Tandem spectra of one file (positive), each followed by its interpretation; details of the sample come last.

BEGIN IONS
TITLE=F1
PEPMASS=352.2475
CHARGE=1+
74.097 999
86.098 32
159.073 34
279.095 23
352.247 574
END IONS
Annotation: The ion is C20H34NO4+. (p = 0.95). Eluted at 450 s.
Peak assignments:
  352.247 C20H34NO4+ (precursor)
  74.097 C4H12N+

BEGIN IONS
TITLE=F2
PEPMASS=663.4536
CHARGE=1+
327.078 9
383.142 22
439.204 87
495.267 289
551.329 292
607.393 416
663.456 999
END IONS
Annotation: [M+H]+, C42H63O4P, CC(C)(C)c1ccc(OP(=O)(Oc2ccc(C(C)(C)C)cc2C(C)(C)C)Oc2ccc(C(C)(C)C)cc2C(C)(C)C)c(C(C)(C)C)c1, Tris(2,4-di-tert-butylphenyl)phosphate [level 2]. (Organic acids and derivatives > Organic phosphoric acids and derivatives). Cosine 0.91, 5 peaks. Eluted at 467 s.
Peak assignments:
  663.456 C42H64O4P+ (precursor)
  607.393 C38H56O4P+ (C4H8 lost)
  551.329 C34H48O4P+
  495.267 C30H40O4P+
  439.204 C26H32O4P+
  383.142 C22H24O4P+

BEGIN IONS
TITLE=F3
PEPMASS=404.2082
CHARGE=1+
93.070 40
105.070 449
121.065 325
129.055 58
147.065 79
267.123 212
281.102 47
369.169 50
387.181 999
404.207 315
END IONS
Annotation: Likely formula C22H26O6 ([M+NH4]+, ion C22H30NO6+). (p = 0.99). Eluted at 39 s.
Peak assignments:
  404.207 C22H30NO6+ (precursor)
  387.181 C22H27O6+ (NH3 lost)
  369.169 C22H25O5+ (H2O + NH3 lost)
  281.102 C14H17O6+
  267.123 C14H19O5+
  147.065 C6H11O4+
  129.055 C6H9O3+
  121.065 C8H9O+
  105.070 C8H9+
  93.070 C7H9+
Chance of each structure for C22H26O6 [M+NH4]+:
  Cc1ccc(C2OC3COC(c4ccc(C)cc4)OC3C(C(O)CO)O2)cc1, p=0.47
  Cc1cccc(C2OC3COC(c4cccc(C)c4)OC3C(C(O)CO)O2)c1, p=0.06
  Cc1ccccc1C1OC2COC(c3ccccc3C)OC2C(C(O)CO)O1, p=0.05
  Cc1ccc(C2OCC(C3OC(c4ccc(C)cc4)OC3C(O)CO)O2)cc1, p=0.04
  none of these, p=0.38

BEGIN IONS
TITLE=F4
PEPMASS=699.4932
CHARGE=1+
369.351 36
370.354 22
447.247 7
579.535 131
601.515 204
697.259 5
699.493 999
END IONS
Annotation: Likely formula C37H73O8P ([M+Na]+, ion C37H73NaO8P+). Class: Glycerophospholipids. (p = 0.98). Eluted at 666 s.
Peak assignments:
  699.493 C37H73NaO8P+ (precursor)
  601.515 C37H70NaO4+ (H3PO4 lost)
  579.535 C35H72NaO4+

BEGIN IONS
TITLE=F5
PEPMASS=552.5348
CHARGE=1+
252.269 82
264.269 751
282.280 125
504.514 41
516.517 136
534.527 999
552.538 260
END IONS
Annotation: Head-group and chain ions give ceramide: Cer 18:1;O2/17:0, C35H69NO3, [M+H]+. Eluted at 423 s.
Peak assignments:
  552.538 C35H70NO3+ (precursor)
  534.527 C35H68NO2+ (H2O lost)
  504.514 C34H66NO+ (CH4O2 lost)
  282.280 C18H36NO+
  264.269 C18H34N+
  252.269 C17H34N+

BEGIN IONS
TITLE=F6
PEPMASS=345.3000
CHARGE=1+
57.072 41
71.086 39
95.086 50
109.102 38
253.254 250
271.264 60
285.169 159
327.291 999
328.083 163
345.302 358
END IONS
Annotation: The ion is C20H41O4+. Class: Glycerolipids. (p = 1.00). Eluted at 196 s.
Peak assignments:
  345.302 C20H41O4+ (precursor)
  327.291 C20H39O3+ (H2O lost)
  271.264 C17H35O2+ (C3H6O2 lost)
  253.254 C17H33O+ (C3H8O3 lost)
  95.086 C7H11+

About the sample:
Source: Homo sapiens
Study design: Plasma from bariatric weight loss clinic patients with different glycemic status (normoglycemic, pre-diabetic, diabetic) and with or without neuropathy was profiled by untargeted metabolomics. The design allows comparing glycemic groups and neuropathy status.
This injection: run type: standard; material: lipid standards; method: reversed-phase LC-MS positive mode QTOF
Title: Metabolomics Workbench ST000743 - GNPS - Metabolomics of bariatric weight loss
Keywords: Metabolomics Workbench, ST000743, MS analysis
